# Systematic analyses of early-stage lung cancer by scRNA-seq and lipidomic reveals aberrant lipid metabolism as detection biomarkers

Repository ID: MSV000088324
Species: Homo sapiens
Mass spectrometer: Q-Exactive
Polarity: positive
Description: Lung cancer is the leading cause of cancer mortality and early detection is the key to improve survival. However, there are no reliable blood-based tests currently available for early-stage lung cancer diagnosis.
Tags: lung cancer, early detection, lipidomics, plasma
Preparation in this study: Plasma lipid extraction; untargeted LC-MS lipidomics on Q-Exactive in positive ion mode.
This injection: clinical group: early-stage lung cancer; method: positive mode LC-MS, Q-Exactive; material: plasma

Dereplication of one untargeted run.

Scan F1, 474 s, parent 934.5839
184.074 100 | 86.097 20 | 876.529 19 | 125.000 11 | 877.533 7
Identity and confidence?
No confident match or formula.

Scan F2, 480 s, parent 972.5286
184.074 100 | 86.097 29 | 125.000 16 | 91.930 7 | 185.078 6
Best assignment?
Unknown.

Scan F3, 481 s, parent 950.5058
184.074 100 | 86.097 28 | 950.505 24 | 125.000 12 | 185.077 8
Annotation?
Not annotated.

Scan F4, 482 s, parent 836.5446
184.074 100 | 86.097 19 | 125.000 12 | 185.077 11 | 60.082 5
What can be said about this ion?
Unassigned.

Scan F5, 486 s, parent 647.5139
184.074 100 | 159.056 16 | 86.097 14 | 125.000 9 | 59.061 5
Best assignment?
Lipid: SM 30:1;O2 (C35H71N2O6P, [M+H]+). Only the total of carbons and double bonds is known.
Peak assignments: 159.056 = C9H7N2O+; 125.000 = C2H6O4P+; 86.097 = C5H12N+; 59.061 = C2H7N2+

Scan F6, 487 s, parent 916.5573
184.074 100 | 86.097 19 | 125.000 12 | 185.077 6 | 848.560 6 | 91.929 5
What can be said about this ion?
Not annotated.

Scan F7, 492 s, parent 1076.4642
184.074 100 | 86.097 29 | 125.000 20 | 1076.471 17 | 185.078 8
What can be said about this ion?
No annotation.

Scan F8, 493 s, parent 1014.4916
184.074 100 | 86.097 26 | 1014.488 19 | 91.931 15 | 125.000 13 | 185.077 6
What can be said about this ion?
No annotation.

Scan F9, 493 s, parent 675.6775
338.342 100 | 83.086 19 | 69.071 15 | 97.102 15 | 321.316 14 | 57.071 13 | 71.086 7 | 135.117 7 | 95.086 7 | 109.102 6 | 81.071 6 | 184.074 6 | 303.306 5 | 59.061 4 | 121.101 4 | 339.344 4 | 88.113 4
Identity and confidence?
The ion is C44H87N2O2+. Class: Fatty Acyls. (p = 0.99).
Peak assignments: 338.342 = C22H44NO+; 321.316 = C22H41O+; 303.306 = C22H39+; 135.117 = C10H15+; 121.101 = C9H13+; 109.102 = C8H13+; 97.102 = C7H13+; 95.086 = C7H11+; 88.113 = C5H14N+; 83.086 = C6H11+; 81.071 = C6H9+; 71.086 = C5H11+; 69.071 = C5H9+; 59.061 = C2H7N2+; 57.071 = C4H9+

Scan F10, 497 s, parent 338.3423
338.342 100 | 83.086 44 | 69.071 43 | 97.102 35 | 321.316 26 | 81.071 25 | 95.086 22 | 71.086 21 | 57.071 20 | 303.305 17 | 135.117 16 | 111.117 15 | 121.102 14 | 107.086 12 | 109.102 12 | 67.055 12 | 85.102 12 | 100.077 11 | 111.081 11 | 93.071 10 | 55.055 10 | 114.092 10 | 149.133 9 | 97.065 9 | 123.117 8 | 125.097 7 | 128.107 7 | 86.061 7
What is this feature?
The ion is C22H44NO+. Class: Fatty Acyls. Possibly formed in the source. (p = 1.00).
Peak assignments: 338.342 = precursor; 321.316 = C22H41O+ (NH3 lost); 303.305 = C22H39+ (H2O + NH3 lost); 149.133 = C11H17+ (C11H27NO lost); 135.117 = C10H15+; 128.107 = C7H14NO+; 125.097 = C8H13O+; 123.117 = C9H15+; 121.102 = C9H13+; 114.092 = C6H12NO+; 111.117 = C8H15+; 111.081 = C7H11O+; 109.102 = C8H13+; 107.086 = C8H11+; 100.077 = C5H10NO+; 97.102 = C7H13+; 97.065 = C6H9O+; 95.086 = C7H11+; 93.071 = C7H9+; 86.061 = C4H8NO+; 85.102 = C6H13+; 83.086 = C6H11+; 81.071 = C6H9+; 71.086 = C5H11+; 69.071 = C5H9+; 67.055 = C5H7+; 57.071 = C4H9+; 55.055 = C4H7+

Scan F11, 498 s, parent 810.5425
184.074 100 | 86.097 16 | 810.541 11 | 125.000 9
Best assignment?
Unassigned.

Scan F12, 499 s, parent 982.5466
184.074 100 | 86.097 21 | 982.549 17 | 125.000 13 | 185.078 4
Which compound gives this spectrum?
Not annotated.
